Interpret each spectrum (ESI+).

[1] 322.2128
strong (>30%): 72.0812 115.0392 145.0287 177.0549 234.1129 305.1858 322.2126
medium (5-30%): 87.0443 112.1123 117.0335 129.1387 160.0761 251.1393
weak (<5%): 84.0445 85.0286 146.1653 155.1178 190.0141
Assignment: Ion C17H28N3O3+, likely [M+H]+ of C17H27N3O3; structure open. Retention 202 s.
Assigned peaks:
  m/z 72.0812 C4H10N+
  m/z 87.0443 C4H7O2+
  m/z 112.1123 C7H14N+
  m/z 115.0392 C5H7O3+
  m/z 117.0335 C8H5O+
  m/z 129.1387 C7H17N2+
  m/z 145.0287 C9H5O2+
  m/z 160.0761 C10H10NO+
  m/z 177.0549 C10H9O3+
  m/z 234.1129 C13H16NO3+ (C4H12N2 lost)
  m/z 251.1393 C13H19N2O3+ (C4H9N lost)
  m/z 305.1858 C17H25N2O3+ (NH3 lost)
  m/z 322.2126 C17H28N3O3+ (precursor)
Possible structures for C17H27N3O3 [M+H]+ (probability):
  COc1cc(C=CC(=O)NCCCNCCCCN)ccc1O (in silico) (0.18)
  COc1cc(C=CC(=O)NCCCCNCCCN)ccc1O (0.16)
  none of these (0.66)

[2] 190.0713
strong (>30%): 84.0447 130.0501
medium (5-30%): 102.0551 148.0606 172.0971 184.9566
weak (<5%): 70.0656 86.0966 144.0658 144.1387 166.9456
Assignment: N-acetyl-dl-glutamic acid, C7H11NO5, [M+H]+, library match (level 2). SMILES CC(=O)NC(CCC(=O)O)C(=O)O. Class: Carboxylic acids and derivatives. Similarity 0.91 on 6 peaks. Retention 205 s.
Assigned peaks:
  m/z 84.0447 C4H6NO+
  m/z 102.0551 C4H8NO2+ (C3H4O3 lost)
  m/z 130.0501 C5H8NO3+ (*CC(NC(C)=O)C(=O)O)
  m/z 144.0658 C6H10NO3+ (CH2O2 lost)
  m/z 148.0606 C5H10NO4+ (C2H2O lost)

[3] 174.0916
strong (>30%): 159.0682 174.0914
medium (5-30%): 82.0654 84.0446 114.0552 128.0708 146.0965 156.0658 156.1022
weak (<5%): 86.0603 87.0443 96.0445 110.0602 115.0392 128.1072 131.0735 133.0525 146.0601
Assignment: Ion formula C11H12NO+; adduct and structure open. May be an in-source fragment. Retention 217 s.
Assigned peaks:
  m/z 82.0654 C5H8N+ (C6H4O lost)
  m/z 84.0446 C4H6NO+ (C7H6 lost)
  m/z 86.0603 C4H8NO+ (C7H4 lost)
  m/z 96.0445 C5H6NO+ (C6H6 lost)
  m/z 110.0602 C6H8NO+ (C5H4 lost)
  m/z 146.0601 C9H8NO+ (C2H4 lost)
  m/z 146.0965 C10H12N+ (CO lost)
  m/z 159.0682 C10H9NO+•
  m/z 174.0914 C11H12NO+ (precursor)

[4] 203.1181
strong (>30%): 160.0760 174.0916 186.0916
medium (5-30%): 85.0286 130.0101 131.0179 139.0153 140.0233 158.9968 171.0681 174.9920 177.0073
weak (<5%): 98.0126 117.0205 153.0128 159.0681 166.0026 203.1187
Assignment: Ion C12H15N2O+, likely [M+H]+ of C12H14N2O; structure open. Retention 223 s.
Assigned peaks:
  m/z 160.0760 C10H10NO+ (C2H5N lost)
  m/z 174.0916 C11H12NO+ (CH3N lost)
  m/z 186.0916 C12H12NO+ (NH3 lost)
  m/z 203.1187 C12H15N2O+ (precursor)
Possible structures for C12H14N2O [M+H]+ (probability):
  Tetrahydroharmol, CC1NCCc2c1[nH]c1cc(O)ccc21 (0.20)
  1-methyl-2,3,4,9-tetrahydro-1H-pyrido[3,4-b]indol-6-ol, CC1NCCc2c1[nH]c1ccc(O)cc21 (0.19)
  1,2,3,4,5,6-hexahydroazepino[4,5-b]indol-8-ol, Oc1ccc2c3c([nH]c2c1)CCNCC3 (0.03)
  none of these (0.58)

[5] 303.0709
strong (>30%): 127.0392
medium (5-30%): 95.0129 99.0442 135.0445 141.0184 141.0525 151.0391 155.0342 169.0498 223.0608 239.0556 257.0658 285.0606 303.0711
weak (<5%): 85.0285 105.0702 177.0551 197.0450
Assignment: Ion formula probably C12H15O9+. Another ion of the same compound would help confirm this. Retention 235 s.
Assigned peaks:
  m/z 85.0285 C4H5O2+
  m/z 95.0129 C5H3O2+
  m/z 99.0442 C5H7O2+
  m/z 127.0392 C6H7O3+
  m/z 135.0445 C8H7O2+
  m/z 141.0184 C6H5O4+
  m/z 151.0391 C8H7O3+
  m/z 155.0342 C7H7O4+
  m/z 169.0498 C8H9O4+
  m/z 177.0551 C10H9O3+
  m/z 197.0450 C9H9O5+
  m/z 223.0608 C11H11O5+ (CH4O4 lost)
  m/z 239.0556 C11H11O6+ (CH2O2 + H2O lost)
  m/z 257.0658 C11H13O7+ (CH2O2 lost)
  m/z 285.0606 C12H13O8+ (H2O lost)
  m/z 303.0711 C12H15O9+ (precursor)

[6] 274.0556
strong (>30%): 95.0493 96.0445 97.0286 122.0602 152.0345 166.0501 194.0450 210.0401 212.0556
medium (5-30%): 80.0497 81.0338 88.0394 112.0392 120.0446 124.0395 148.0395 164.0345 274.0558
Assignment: Ion formula probably C10H12NO8+. Retention 263 s.
Assigned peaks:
  m/z 80.0497 C5H6N+
  m/z 81.0338 C5H5O+
  m/z 88.0394 C3H6NO2+
  m/z 95.0493 C6H7O+
  m/z 96.0445 C5H6NO+
  m/z 97.0286 C5H5O2+
  m/z 112.0392 C5H6NO2+
  m/z 120.0446 C7H6NO+
  m/z 122.0602 C7H8NO+
  m/z 124.0395 C6H6NO2+
  m/z 148.0395 C8H6NO2+
  m/z 152.0345 C7H6NO3+
  m/z 164.0345 C8H6NO3+
  m/z 166.0501 C8H8NO3+
  m/z 194.0450 C9H8NO4+ (CH4O4 lost)
  m/z 210.0401 C9H8NO5+ (CH2O2 + H2O lost)
  m/z 212.0556 C9H10NO5+ (CH2O3 lost)
  m/z 274.0558 C10H12NO8+ (precursor)

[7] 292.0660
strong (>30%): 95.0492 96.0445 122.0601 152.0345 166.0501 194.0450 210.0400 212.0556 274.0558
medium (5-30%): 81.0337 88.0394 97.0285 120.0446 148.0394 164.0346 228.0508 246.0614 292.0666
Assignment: Level 4: C10H14NO9+. Retention 270 s.
Assigned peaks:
  m/z 81.0337 C5H5O+
  m/z 88.0394 C3H6NO2+
  m/z 95.0492 C6H7O+
  m/z 96.0445 C5H6NO+
  m/z 97.0285 C5H5O2+
  m/z 120.0446 C7H6NO+
  m/z 122.0601 C7H8NO+
  m/z 148.0394 C8H6NO2+
  m/z 152.0345 C7H6NO3+
  m/z 164.0346 C8H6NO3+
  m/z 166.0501 C8H8NO3+
  m/z 194.0450 C9H8NO4+ (CH6O5 lost)
  m/z 210.0400 C9H8NO5+ (CH6O4 lost)
  m/z 212.0556 C9H10NO5+ (CH4O4 lost)
  m/z 228.0508 C9H10NO6+ (CH2O2 + H2O lost)
  m/z 246.0614 C9H12NO7+ (CH2O2 lost)
  m/z 274.0558 C10H12NO8+ (H2O lost)
  m/z 292.0666 C10H14NO9+ (precursor)

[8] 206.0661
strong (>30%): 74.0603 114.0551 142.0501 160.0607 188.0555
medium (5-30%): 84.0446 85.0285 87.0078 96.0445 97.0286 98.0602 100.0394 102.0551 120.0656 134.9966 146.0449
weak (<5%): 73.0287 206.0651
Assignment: Ion C7H12NO6+, likely [M+H]+ of C7H11NO6; structure open. Class: Carboxylic acids and derivatives. Retention 271 s.
Assigned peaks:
  m/z 74.0603 C3H8NO+
  m/z 84.0446 C4H6NO+
  m/z 85.0285 C4H5O2+
  m/z 87.0078 C3H3O3+
  m/z 96.0445 C5H6NO+
  m/z 97.0286 C5H5O2+
  m/z 98.0602 C5H8NO+
  m/z 100.0394 C4H6NO2+
  m/z 102.0551 C4H8NO2+
  m/z 114.0551 C5H8NO2+ (C2H4O4 lost)
  m/z 120.0656 C4H10NO3+ (C3H2O3 lost)
  m/z 142.0501 C6H8NO3+ (CH2O2 + H2O lost)
  m/z 146.0449 C5H8NO4+ (C2H4O2 lost)
  m/z 160.0607 C6H10NO4+ (CH2O2 lost)
  m/z 188.0555 C7H10NO5+ (H2O lost)
  m/z 206.0651 C7H12NO6+ (precursor)
Possible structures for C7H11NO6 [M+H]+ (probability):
  CC(O)C(NC(=O)CC(=O)O)C(=O)O (in silico) (0.19)
  2-amino-4-(2-carboxyacetyl)oxybutanoic acid, NC(CCOC(=O)CC(=O)O)C(=O)O (0.06)
  none of these (0.75)

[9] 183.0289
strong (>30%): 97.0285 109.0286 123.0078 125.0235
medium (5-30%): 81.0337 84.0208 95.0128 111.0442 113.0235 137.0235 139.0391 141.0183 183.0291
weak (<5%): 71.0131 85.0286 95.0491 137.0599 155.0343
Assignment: Ion formula C8H7O5+; adduct and structure open. Retention 275 s.
Assigned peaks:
  m/z 71.0131 C3H3O2+
  m/z 81.0337 C5H5O+
  m/z 85.0286 C4H5O2+ (C4H2O3 lost)
  m/z 95.0128 C5H3O2+ (C3H4O3 lost)
  m/z 95.0491 C6H7O+ (C2O4 lost)
  m/z 97.0285 C5H5O2+ (C3H2O3 lost)
  m/z 109.0286 C6H5O2+ (C2H2O3 lost)
  m/z 111.0442 C6H7O2+ (C2O3 lost)
  m/z 113.0235 C5H5O3+ (C3H2O2 lost)
  m/z 125.0235 C6H5O3+ (C2H2O2 lost)
  m/z 137.0235 C7H5O3+ (CH2O2 lost)
  m/z 139.0391 C7H7O3+ (CO2 lost)
  m/z 141.0183 C6H5O4+ (C2H2O lost)
  m/z 155.0343 C7H7O4+ (CO lost)
  m/z 183.0291 C8H7O5+ (precursor)

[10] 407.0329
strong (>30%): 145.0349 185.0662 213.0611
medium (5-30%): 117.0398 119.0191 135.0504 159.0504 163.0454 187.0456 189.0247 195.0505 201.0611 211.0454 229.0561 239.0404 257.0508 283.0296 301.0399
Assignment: No annotation. Retention 292 s.

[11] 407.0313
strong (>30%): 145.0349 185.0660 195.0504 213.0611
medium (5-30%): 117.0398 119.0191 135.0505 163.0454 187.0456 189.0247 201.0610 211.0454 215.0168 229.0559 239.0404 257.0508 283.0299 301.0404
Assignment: Level 4: C18H9F3N2O4S | [M+H]+. Retention 297 s.
Assigned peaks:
  m/z 283.0299 C15H9NO3S+•

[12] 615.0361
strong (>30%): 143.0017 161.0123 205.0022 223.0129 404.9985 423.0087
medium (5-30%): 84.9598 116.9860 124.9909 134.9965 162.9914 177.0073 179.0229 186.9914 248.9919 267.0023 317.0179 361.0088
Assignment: Not annotated. Retention 315 s.

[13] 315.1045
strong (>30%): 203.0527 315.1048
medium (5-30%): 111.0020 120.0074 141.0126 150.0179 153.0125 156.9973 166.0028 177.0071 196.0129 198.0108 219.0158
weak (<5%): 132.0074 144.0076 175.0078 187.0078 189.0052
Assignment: Not annotated. Retention 319 s.

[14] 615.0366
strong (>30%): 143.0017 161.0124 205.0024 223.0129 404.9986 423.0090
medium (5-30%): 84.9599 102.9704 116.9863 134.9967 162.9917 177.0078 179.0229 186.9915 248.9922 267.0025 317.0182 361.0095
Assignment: Unknown. Retention 343 s.

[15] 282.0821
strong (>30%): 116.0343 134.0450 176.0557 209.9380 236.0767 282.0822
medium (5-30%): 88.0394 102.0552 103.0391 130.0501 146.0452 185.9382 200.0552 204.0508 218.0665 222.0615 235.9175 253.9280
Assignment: Ion C9H16NO9+, likely [M+H]+ of C9H15NO9; structure open. Class: Carboxylic acids and derivatives. Retention 355 s.
Assigned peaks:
  m/z 88.0394 C3H6NO2+
  m/z 102.0552 C4H8NO2+
  m/z 103.0391 C4H7O3+
  m/z 116.0343 C4H6NO3+
  m/z 130.0501 C5H8NO3+
  m/z 134.0450 C4H8NO4+
  m/z 146.0452 C5H8NO4+
  m/z 176.0557 C6H10NO5+
  m/z 200.0552 C8H10NO5+ (CH6O4 lost)
  m/z 204.0508 C7H10NO6+ (C2H6O3 lost)
  m/z 218.0665 C8H12NO6+ (CH2O2 + H2O lost)
  m/z 222.0615 C7H12NO7+ (C2H4O2 lost)
  m/z 236.0767 C8H14NO7+ (CH2O2 lost)
  m/z 282.0822 C9H16NO9+ (precursor)

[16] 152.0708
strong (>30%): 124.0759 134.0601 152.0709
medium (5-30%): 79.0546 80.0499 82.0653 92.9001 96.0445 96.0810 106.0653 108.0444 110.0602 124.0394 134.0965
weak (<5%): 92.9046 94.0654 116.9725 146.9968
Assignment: Ion formula C8H10NO2+; adduct and structure open. Retention 407 s.
Assigned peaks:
  m/z 79.0546 C6H7+ (C2H3NO2 lost)
  m/z 80.0499 C5H6N+ (C3H4O2 lost)
  m/z 82.0653 C5H8N+ (C3H2O2 lost)
  m/z 94.0654 C6H8N+ (C2H2O2 lost)
  m/z 96.0445 C5H6NO+ (C3H4O lost)
  m/z 96.0810 C6H10N+ (C2O2 lost)
  m/z 106.0653 C7H8N+ (CH2O2 lost)
  m/z 108.0444 C6H6NO+ (C2H4O lost)
  m/z 110.0602 C6H8NO+ (C2H2O lost)
  m/z 124.0394 C6H6NO2+ (C2H4 lost)
  m/z 124.0759 C7H10NO+ (CO lost)
  m/z 134.0601 C8H8NO+ (H2O lost)
  m/z 152.0709 C8H10NO2+ (precursor)

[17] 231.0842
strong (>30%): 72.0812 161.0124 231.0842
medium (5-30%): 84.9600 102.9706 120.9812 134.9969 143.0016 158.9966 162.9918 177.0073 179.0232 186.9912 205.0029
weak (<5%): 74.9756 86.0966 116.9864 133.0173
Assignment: No confident match or formula. Retention 410 s.

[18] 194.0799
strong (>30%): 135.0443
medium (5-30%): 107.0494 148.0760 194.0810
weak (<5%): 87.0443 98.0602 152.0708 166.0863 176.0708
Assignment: Not annotated. Retention 414 s.

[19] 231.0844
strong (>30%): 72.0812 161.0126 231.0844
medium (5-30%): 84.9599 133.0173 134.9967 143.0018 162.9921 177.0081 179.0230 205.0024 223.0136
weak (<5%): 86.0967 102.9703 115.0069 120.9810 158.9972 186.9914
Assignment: Not annotated. Retention 419 s.

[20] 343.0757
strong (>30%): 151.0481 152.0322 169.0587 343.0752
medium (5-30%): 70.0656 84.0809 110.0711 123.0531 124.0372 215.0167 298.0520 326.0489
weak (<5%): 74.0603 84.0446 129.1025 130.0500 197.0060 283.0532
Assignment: Ion C11H16N2NaO9+, likely [M+Na]+ of C11H16N2O9; structure open. Class: Carboxylic acids and derivatives. Retention 430 s.
Assigned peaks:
  m/z 70.0656 C4H8N+
  m/z 84.0809 C5H10N+
  m/z 123.0531 C4H8N2NaO+
  m/z 124.0372 C4H7NNaO2+
  m/z 151.0481 C5H8N2NaO2+
  m/z 152.0322 C5H7NNaO3+
  m/z 169.0587 C5H10N2NaO3+
  m/z 215.0167 C6H8NaO7+
  m/z 326.0489 C11H13NNaO9+ (NH3 lost)
  m/z 343.0752 C11H16N2NaO9+ (precursor)

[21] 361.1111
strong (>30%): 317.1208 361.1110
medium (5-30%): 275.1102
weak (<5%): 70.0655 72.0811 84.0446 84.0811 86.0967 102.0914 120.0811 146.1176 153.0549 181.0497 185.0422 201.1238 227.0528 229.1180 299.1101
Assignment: Ion C13H22NaO10+, likely [M+Na]+ of C13H22O10; structure open. Retention 472 s.
Assigned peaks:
  m/z 181.0497 C9H9O4+
  m/z 227.0528 C8H12NaO6+
  m/z 275.1102 C10H20NaO7+ (C3H2O3 lost)
  m/z 299.1101 C12H20NaO7+ (CH2O3 lost)
  m/z 317.1208 C12H22NaO8+ (CO2 lost)
  m/z 361.1110 C13H22NaO10+ (precursor)

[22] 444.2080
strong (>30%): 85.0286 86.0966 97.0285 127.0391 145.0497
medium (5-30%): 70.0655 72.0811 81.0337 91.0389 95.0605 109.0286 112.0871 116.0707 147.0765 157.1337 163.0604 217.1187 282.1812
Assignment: Ion formula C17H34NO12+; adduct and structure open. Retention 473 s.
Assigned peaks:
  m/z 81.0337 C5H5O+
  m/z 85.0286 C4H5O2+
  m/z 91.0389 C3H7O3+
  m/z 97.0285 C5H5O2+
  m/z 109.0286 C6H5O2+
  m/z 127.0391 C6H7O3+
  m/z 145.0497 C6H9O4+
  m/z 163.0604 C6H11O5+

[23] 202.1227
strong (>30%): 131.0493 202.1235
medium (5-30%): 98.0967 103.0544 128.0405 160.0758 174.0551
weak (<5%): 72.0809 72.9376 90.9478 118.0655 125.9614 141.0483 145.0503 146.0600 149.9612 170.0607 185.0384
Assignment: Ion formula C13H16NO+; adduct and structure open. Retention 483 s.
Assigned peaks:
  m/z 98.0967 C6H12N+
  m/z 103.0544 C8H7+ (C5H9NO lost)
  m/z 118.0655 C8H8N+ (C5H8O lost)
  m/z 131.0493 C9H7O+ (C4H9N lost)
  m/z 160.0758 C10H10NO+ (C3H6 lost)
  m/z 202.1235 C13H16NO+ (precursor)
Possible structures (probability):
  N-(3-hydroxybutyl)-3-phenylprop-2-enamide, CC(O)CCNC(=O)C=Cc1ccccc1 as [M+H-H2O]+ (0.10)
  CC(C)(N)COC(=O)C=Cc1ccccc1 as [M+H-H2O]+ (in silico) (0.06)
  N-(2-hydroxybutyl)-3-phenylprop-2-enamide, CCC(O)CNC(=O)C=Cc1ccccc1 as [M+H-H2O]+ (0.04)
  N-but-3-enyl-3-phenylprop-2-enamide, C=CCCNC(=O)C=Cc1ccccc1 as [M+H]+ (0.04)
  none of these (0.76)

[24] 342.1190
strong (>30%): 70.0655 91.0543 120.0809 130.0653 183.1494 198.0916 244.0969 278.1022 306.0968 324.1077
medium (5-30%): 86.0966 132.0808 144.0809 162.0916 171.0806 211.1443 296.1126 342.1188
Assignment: Ion C15H20NO8+, likely [M+H]+ of C15H19NO8; structure open. Class: Carboxylic acids and derivatives. Retention 488 s.
Assigned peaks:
  m/z 70.0655 C4H8N+
  m/z 86.0966 C5H12N+
  m/z 91.0543 C7H7+
  m/z 120.0809 C8H10N+
  m/z 130.0653 C9H8N+
  m/z 132.0808 C9H10N+
  m/z 144.0809 C10H10N+
  m/z 162.0916 C10H12NO+
  m/z 171.0806 C12H11O+
  m/z 198.0916 C13H12NO+
  m/z 244.0969 C14H14NO3+ (CH6O5 lost)
  m/z 278.1022 C14H16NO5+ (CH2O2 + H2O lost)
  m/z 296.1126 C14H18NO6+ (CH2O2 lost)
  m/z 306.0968 C15H16NO6+ (2 H2O lost)
  m/z 324.1077 C15H18NO7+ (H2O lost)
  m/z 342.1188 C15H20NO8+ (precursor)
Possible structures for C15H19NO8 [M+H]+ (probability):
  O=C(O)C(Cc1ccccc1)NCC(=O)C(O)C(O)C(O)C(=O)O (0.13)
  O=C(O)C(Cc1ccccc1)NC(=O)C1OC(O)C(O)C(O)C1O (in silico) (0.11)
  none of these (0.76)

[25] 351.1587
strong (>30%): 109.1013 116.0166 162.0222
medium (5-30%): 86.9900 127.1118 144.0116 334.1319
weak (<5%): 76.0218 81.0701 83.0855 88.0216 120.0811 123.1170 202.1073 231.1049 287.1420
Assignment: Ion formula probably C14H27N2O6S+. Class: Carboxylic acids and derivatives. Retention 498 s.
Assigned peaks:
  m/z 76.0218 C2H6NS+
  m/z 81.0701 C6H9+
  m/z 86.9900 C3H3OS+
  m/z 109.1013 C8H13+
  m/z 116.0166 C4H6NOS+
  m/z 127.1118 C8H15O+
  m/z 144.0116 C5H6NO2S+
  m/z 162.0222 C5H8NO3S+
  m/z 334.1319 C14H24NO6S+ (NH3 lost)
Possible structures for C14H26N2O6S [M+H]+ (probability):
  CCCCCC(O)C(CC(=O)O)SCC(N)C(=O)NCC(=O)O (in silico) (0.12)
  none of these (0.88)

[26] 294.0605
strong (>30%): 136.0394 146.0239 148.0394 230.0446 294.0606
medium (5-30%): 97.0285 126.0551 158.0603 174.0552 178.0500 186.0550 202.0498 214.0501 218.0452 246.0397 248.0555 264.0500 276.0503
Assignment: Ion formula C13H12NO7+; adduct and structure open. Retention 508 s.
Assigned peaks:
  m/z 97.0285 C5H5O2+
  m/z 126.0551 C6H8NO2+
  m/z 136.0394 C7H6NO2+
  m/z 148.0394 C8H6NO2+
  m/z 158.0603 C10H8NO+
  m/z 174.0552 C10H8NO2+
  m/z 178.0500 C9H8NO3+
  m/z 186.0550 C11H8NO2+
  m/z 202.0498 C11H8NO3+ (C2H4O4 lost)
  m/z 214.0501 C12H8NO3+ (CH4O4 lost)
  m/z 218.0452 C11H8NO4+ (C2H4O3 lost)
  m/z 230.0446 C12H8NO4+ (CH2O2 + H2O lost)
  m/z 246.0397 C12H8NO5+ (CH4O2 lost)
  m/z 248.0555 C12H10NO5+ (CH2O2 lost)
  m/z 264.0500 C12H10NO6+ (CH2O lost)
  m/z 276.0503 C13H10NO6+ (H2O lost)
  m/z 294.0606 C13H12NO7+ (precursor)

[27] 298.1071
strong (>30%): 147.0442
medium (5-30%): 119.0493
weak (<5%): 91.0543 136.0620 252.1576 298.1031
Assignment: Ion formula C17H16NO4+; adduct and structure open. Retention 515 s.
Assigned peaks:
  m/z 91.0543 C7H7+
  m/z 119.0493 C8H7O+
  m/z 147.0442 C9H7O2+

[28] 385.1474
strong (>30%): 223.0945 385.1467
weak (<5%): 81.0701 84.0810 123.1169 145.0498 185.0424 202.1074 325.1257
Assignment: Ion C16H26NaO9+, likely [M+Na]+ of C16H26O9; structure open. Retention 516 s.
Assigned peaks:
  m/z 185.0424 C6H10NaO5+
  m/z 223.0945 C10H16NaO4+
  m/z 385.1467 C16H26NaO9+ (precursor)

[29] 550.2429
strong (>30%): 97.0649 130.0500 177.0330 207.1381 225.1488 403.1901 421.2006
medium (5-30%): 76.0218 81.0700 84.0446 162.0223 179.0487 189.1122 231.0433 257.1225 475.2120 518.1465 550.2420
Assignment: Ion C23H40N3O10S+, likely [M+H]+ of C23H39N3O10S; structure open. Class: Carboxylic acids and derivatives. Retention 523 s.
Assigned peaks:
  m/z 76.0218 C2H6NS+
  m/z 81.0700 C6H9+
  m/z 84.0446 C4H6NO+
  m/z 97.0649 C6H9O+
  m/z 130.0500 C5H8NO3+
  m/z 162.0223 C5H8NO3S+
  m/z 189.1122 C9H17O4+
  m/z 207.1381 C13H19O2+
  m/z 225.1488 C13H21O3+
  m/z 231.0433 C8H11N2O4S+
  m/z 257.1225 C9H21O8+
  m/z 403.1901 C18H31N2O6S+
  m/z 421.2006 C18H33N2O7S+
  m/z 475.2120 C21H35N2O8S+ (C2H5NO2 lost)
  m/z 550.2420 C23H40N3O10S+ (precursor)

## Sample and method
Organism: Solanum lycopersicum
Acquired on: Q Exactive
Preparation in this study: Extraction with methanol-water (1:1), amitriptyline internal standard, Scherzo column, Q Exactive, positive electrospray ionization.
This injection: method: Scherzo column, positive ESI, Q Exactive; extract: methanol-water (1:1); material: Placenta
Title: Tomato Endophyte Positive Mode
Accession: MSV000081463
